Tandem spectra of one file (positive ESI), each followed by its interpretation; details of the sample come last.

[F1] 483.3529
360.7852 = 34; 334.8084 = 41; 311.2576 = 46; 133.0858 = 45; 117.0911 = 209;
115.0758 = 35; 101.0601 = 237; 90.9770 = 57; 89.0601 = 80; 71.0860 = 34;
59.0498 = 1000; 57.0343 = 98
C24H50O9, [M+H]+: PPG (8) or an isomer (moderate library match). C(OC(C)COC(C)CO)C(C)OCC(C)OCC(C)OCC(C)OCC(C)OCC(C)O. RT = 2709 s.
Fragment ions: 57.0343 = C3H5O+ | 59.0498 = C3H7O+ | 115.0758 = C6H11O2+ | 117.0911 = C6H13O2+

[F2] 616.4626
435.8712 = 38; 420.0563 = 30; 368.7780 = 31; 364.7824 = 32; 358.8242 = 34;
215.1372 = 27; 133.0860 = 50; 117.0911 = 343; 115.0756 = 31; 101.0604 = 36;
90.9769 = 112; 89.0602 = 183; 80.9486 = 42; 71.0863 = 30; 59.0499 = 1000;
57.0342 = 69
PPG (10), CC(O)COC(C)COC(C)COC(C)COC(C)COC(C)COC(C)COC(C)COC(C)COC(C)CO or a close isomer (C30H62O11, [M+NH4]+). RT = 2711 s.
Possible structures for C30H62O11 [M+NH4]+ (probability): PPG (10), CC(O)COC(C)COC(C)COC(C)COC(C)COC(C)COC(C)COC(C)COC(C)COC(C)CO, p=0.29 | something else, p=0.71
Fragment ions: 57.0342 = C3H5O+ | 59.0499 = C3H7O+ | 89.0602 = C4H9O2+ | 117.0911 = C6H13O2+ | 133.0860 = C6H13O3+

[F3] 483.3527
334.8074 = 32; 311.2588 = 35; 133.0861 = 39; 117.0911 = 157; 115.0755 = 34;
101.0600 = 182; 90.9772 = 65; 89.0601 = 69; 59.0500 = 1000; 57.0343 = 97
PPG (8), CC(O)COC(C)COC(C)COC(C)COC(C)COC(C)COC(C)COC(C)CO or a close isomer (C24H50O9, [M+H]+). RT = 2715 s.
Possible structures for C24H50O9 [M+H]+ (probability): PPG (8), CC(O)COC(C)COC(C)COC(C)COC(C)COC(C)COC(C)COC(C)CO, p=0.43 | something else, p=0.57
Fragment ions: 57.0343 = C3H5O+ | 59.0500 = C3H7O+ | 89.0601 = C4H9O2+ | 101.0600 = C5H9O2+ | 117.0911 = C6H13O2+

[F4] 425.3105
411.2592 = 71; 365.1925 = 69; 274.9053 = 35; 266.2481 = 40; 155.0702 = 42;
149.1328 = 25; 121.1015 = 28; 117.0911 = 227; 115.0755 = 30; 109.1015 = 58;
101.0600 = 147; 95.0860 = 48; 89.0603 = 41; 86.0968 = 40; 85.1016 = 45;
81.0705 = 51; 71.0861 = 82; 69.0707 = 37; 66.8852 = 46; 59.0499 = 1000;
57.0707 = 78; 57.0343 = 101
PPG (7), CC(O)COC(C)COC(C)COC(C)COC(C)COC(C)COC(C)CO or a close isomer (C21H44O8, [M+H]+). Class: Organooxygen compounds. RT = 2720 s.
Possible structures for C21H44O8 [M+H]+ (probability): PPG (7), CC(O)COC(C)COC(C)COC(C)COC(C)COC(C)COC(C)CO, p=0.47 | something else, p=0.53
Fragment ions: 57.0343 = C3H5O+ | 57.0707 = C4H9+ | 59.0499 = C3H7O+ | 71.0861 = C5H11+ | 81.0705 = C6H9+ | 85.1016 = C6H13+ | 89.0603 = C4H9O2+ | 95.0860 = C7H11+ | 101.0600 = C5H9O2+ | 109.1015 = C8H13+ | 117.0911 = C6H13O2+ | 155.0702 = C8H11O3+

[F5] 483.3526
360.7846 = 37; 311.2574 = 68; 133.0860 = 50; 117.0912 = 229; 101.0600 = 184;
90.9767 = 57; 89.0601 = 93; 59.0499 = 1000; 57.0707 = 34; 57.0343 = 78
PPG (8), CC(O)COC(C)COC(C)COC(C)COC(C)COC(C)COC(C)COC(C)CO or a close isomer (C24H50O9, [M+H]+). RT = 2721 s.
Possible structures for C24H50O9 [M+H]+ (probability): PPG (8), CC(O)COC(C)COC(C)COC(C)COC(C)COC(C)COC(C)COC(C)CO, p=0.43 | something else, p=0.57
Fragment ions: 57.0343 = C3H5O+ | 59.0499 = C3H7O+ | 89.0601 = C4H9O2+ | 101.0600 = C5H9O2+ | 117.0912 = C6H13O2+ | 133.0860 = C6H13O3+

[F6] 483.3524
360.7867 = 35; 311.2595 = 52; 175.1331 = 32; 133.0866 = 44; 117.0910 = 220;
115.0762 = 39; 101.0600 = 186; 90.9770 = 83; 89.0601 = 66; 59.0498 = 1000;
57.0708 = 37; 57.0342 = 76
C24H50O9, [M+H]+: PPG (8) or an isomer (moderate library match). CC(O)COC(C)COC(C)COC(C)COC(C)COC(C)COC(C)COC(C)CO. RT = 2726 s.
Fragment ions: 57.0342 = C3H5O+ | 59.0498 = C3H7O+ | 115.0762 = C6H11O2+ | 117.0910 = C6H13O2+ | 175.1331 = C9H19O3+

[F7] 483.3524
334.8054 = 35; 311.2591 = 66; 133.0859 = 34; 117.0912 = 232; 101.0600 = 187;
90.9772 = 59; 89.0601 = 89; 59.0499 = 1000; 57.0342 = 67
PPG (8), CC(O)COC(C)COC(C)COC(C)COC(C)COC(C)COC(C)COC(C)CO or a close isomer (C24H50O9, [M+H]+). RT = 2732 s.
Possible structures for C24H50O9 [M+H]+ (probability): PPG (8), CC(O)COC(C)COC(C)COC(C)COC(C)COC(C)COC(C)COC(C)CO, p=0.43 | something else, p=0.57
Fragment ions: 57.0342 = C3H5O+ | 59.0499 = C3H7O+ | 89.0601 = C4H9O2+ | 101.0600 = C5H9O2+ | 117.0912 = C6H13O2+

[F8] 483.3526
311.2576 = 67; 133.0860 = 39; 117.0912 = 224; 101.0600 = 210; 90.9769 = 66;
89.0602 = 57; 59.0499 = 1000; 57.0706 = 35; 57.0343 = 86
Level 3: C24H50O9 | [M+H]+ | PPG (8) or isomer | CC(O)COC(C)COC(C)COC(C)COC(C)COC(C)COC(C)COC(C)CO. RT = 2738 s.
Fragment ions: 57.0343 = C3H5O+ | 59.0499 = C3H7O+ | 117.0912 = C6H13O2+

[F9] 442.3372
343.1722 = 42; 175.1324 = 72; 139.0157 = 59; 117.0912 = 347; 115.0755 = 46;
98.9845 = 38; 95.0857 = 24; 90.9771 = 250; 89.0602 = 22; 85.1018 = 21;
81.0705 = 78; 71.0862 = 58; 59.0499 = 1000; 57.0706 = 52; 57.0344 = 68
PPG (7), CC(O)COC(C)COC(C)COC(C)COC(C)COC(C)COC(C)CO or a close isomer (C21H44O8, [M+NH4]+). Class: Organooxygen compounds. RT = 2741 s.
Possible structures for C21H44O8 [M+NH4]+ (probability): PPG (7), CC(O)COC(C)COC(C)COC(C)COC(C)COC(C)COC(C)CO, p=0.34 | CC(O)COCC(C)OCC(C)OCC(C)OCC(C)OCC(C)OCC(C)O, p=0.06 | something else, p=0.60
Fragment ions: 57.0344 = C3H5O+ | 57.0706 = C4H9+ | 59.0499 = C3H7O+ | 71.0862 = C5H11+ | 81.0705 = C6H9+ | 115.0755 = C6H11O2+ | 117.0912 = C6H13O2+ | 175.1324 = C9H19O3+

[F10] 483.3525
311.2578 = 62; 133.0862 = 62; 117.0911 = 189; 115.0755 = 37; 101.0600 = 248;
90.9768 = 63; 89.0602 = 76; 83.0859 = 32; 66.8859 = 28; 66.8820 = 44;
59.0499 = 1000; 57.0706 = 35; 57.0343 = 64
C24H50O9, [M+H]+: PPG (8) or an isomer (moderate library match). CC(O)COC(C)COC(C)COC(C)COC(C)COC(C)COC(C)COC(C)CO. RT = 2744 s.
Fragment ions: 57.0343 = C3H5O+ | 59.0499 = C3H7O+ | 115.0755 = C6H11O2+ | 117.0911 = C6H13O2+

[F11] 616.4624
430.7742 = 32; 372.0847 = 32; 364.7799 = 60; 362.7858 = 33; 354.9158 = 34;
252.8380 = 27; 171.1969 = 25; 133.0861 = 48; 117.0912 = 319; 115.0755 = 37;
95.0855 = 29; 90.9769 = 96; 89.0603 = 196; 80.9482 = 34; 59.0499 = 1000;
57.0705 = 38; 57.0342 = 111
PPG (10), CC(O)COC(C)COC(C)COC(C)COC(C)COC(C)COC(C)COC(C)COC(C)COC(C)CO or a close isomer (C30H62O11, [M+NH4]+). Class: Organooxygen compounds. RT = 2749 s.
Possible structures for C30H62O11 [M+NH4]+ (probability): PPG (10), CC(O)COC(C)COC(C)COC(C)COC(C)COC(C)COC(C)COC(C)COC(C)COC(C)CO, p=0.39 | CC(O)COC(C)COC(C)COC(C)COC(C)COCC(C)OCC(C)OCC(C)OCC(C)OCC(C)O, p=0.06 | something else, p=0.55
Fragment ions: 57.0342 = C3H5O+ | 59.0499 = C3H7O+ | 89.0603 = C4H9O2+ | 117.0912 = C6H13O2+ | 133.0861 = C6H13O3+

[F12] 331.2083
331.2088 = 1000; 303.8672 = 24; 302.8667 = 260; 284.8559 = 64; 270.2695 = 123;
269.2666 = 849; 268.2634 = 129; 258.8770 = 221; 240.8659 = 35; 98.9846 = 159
No confident match or formula. RT = 2754 s

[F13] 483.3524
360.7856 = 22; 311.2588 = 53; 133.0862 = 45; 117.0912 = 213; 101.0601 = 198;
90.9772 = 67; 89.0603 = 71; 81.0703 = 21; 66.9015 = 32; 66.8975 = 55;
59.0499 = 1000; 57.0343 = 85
C24H50O9, [M+H]+: PPG (8) or an isomer (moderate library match). C(C)(COC(C)COC(C)COC(C)COC(C)CO)OCC(C)OCC(C)OCC(C)O. RT = 2760 s.
Fragment ions: 57.0343 = C3H5O+ | 59.0499 = C3H7O+ | 117.0912 = C6H13O2+

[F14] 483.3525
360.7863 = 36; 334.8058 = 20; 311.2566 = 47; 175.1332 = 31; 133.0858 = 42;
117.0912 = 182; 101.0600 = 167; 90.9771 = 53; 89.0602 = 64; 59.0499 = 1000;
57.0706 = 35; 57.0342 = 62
Level 3: C24H50O9 | [M+H]+ | PPG (8) or isomer | C(C)(COC(C)COC(C)COC(C)COC(C)CO)OCC(C)OCC(C)OCC(C)O. RT = 2766 s.
Fragment ions: 57.0342 = C3H5O+ | 59.0499 = C3H7O+ | 117.0912 = C6H13O2+ | 175.1332 = C9H19O3+

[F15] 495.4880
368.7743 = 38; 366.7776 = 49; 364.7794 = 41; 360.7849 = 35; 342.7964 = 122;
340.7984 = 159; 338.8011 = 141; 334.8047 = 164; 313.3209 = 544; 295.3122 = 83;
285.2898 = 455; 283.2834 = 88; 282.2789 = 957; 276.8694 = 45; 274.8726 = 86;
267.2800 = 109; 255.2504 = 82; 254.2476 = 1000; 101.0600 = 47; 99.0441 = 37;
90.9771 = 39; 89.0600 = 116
Ion C31H63N2O2+, likely [M+H]+ of C31H62N2O2; structure open. RT = 2772 s.
Possible structures for C31H62N2O2 [M+H]+ (probability): CCCCCCCCCCCCCC(=O)N(C)CCCN(C)C(=O)CCCCCCCCCCC (in silico), p=0.16 | something else, p=0.84
Fragment ions: 101.0600 = C5H9O2+ | 254.2476 = C16H32NO+ | 267.2800 = C17H35N2+ | 282.2789 = C18H36NO+ | 285.2898 = C17H37N2O+ | 295.3122 = C19H39N2+

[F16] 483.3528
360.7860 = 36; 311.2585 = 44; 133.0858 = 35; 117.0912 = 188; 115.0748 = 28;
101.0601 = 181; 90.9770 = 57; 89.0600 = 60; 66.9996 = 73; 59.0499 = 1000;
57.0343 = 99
Tentative: PPG (8) (C24H50O9, [M+H]+), CC(O)COC(C)COC(C)COC(C)COC(C)COC(C)COC(C)COC(C)CO, or a close isomer. RT = 2778 s.
Fragment ions: 57.0343 = C3H5O+ | 59.0499 = C3H7O+ | 115.0748 = C6H11O2+ | 117.0912 = C6H13O2+

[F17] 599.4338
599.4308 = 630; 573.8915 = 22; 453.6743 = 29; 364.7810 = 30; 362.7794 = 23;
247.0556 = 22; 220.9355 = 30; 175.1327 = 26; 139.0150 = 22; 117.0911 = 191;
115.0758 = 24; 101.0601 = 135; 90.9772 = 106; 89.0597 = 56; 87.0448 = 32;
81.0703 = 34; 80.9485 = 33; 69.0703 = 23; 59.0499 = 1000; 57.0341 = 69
[M+H]+ of C30H62O11. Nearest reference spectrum PPG (10), CC(O)COC(C)COC(C)COC(C)COC(C)COC(C)COC(C)COC(C)COC(C)COC(C)CO; the fit is partial, so an isomer is as likely. RT = 2779 s.
Fragment ions: 57.0341 = C3H5O+ | 59.0499 = C3H7O+ | 115.0758 = C6H11O2+ | 117.0911 = C6H13O2+ | 175.1327 = C9H19O3+

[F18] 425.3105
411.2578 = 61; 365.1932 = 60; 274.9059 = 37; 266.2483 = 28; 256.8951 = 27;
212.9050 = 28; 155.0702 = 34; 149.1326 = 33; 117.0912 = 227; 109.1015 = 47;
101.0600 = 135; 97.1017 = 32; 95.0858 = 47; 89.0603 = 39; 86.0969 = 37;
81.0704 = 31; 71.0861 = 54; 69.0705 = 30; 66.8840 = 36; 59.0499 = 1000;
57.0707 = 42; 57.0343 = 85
PPG (7), CC(O)COC(C)COC(C)COC(C)COC(C)COC(C)COC(C)CO or a close isomer (C21H44O8, [M+H]+). Class: Organooxygen compounds. RT = 2780 s.
Possible structures for C21H44O8 [M+H]+ (probability): PPG (7), CC(O)COC(C)COC(C)COC(C)COC(C)COC(C)COC(C)CO, p=0.47 | something else, p=0.53
Fragment ions: 57.0343 = C3H5O+ | 57.0707 = C4H9+ | 59.0499 = C3H7O+ | 71.0861 = C5H11+ | 95.0858 = C7H11+ | 101.0600 = C5H9O2+ | 109.1015 = C8H13+ | 117.0912 = C6H13O2+

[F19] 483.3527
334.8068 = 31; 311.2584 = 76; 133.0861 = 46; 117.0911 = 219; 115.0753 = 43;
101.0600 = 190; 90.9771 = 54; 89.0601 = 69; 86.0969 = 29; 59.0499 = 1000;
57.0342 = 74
Level 3: C24H50O9 | [M+H]+ | PPG (8) or isomer | CC(O)COC(C)COC(C)COC(C)COC(C)COC(C)COC(C)COC(C)CO. RT = 2784 s.
Fragment ions: 57.0342 = C3H5O+ | 59.0499 = C3H7O+ | 115.0753 = C6H11O2+ | 117.0911 = C6H13O2+

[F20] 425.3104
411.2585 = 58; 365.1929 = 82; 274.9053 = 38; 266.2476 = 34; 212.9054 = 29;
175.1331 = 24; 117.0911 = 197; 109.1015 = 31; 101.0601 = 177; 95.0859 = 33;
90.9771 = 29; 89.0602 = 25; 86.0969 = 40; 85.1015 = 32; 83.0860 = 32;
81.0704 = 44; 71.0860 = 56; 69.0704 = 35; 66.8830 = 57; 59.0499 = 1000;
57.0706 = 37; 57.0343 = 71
Formula C21H44O8, ion [M+H]+. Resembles PPG (7) (CC(O)COC(C)COC(C)COC(C)COC(C)COC(C)COC(C)CO) but not peak for peak; possibly an isomer. RT = 2787 s.
Fragment ions: 57.0343 = C3H5O+ | 59.0499 = C3H7O+ | 89.0602 = C4H9O2+ | 117.0911 = C6H13O2+ | 175.1331 = C9H19O3+

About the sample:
Source: Bathymodiolus childressi
Instrument: Q Exactive
Preparation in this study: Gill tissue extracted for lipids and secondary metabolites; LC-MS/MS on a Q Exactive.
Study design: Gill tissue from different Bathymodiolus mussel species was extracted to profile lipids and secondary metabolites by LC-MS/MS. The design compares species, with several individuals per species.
Material: gill tissue
Data set: Bathymodiolus comp
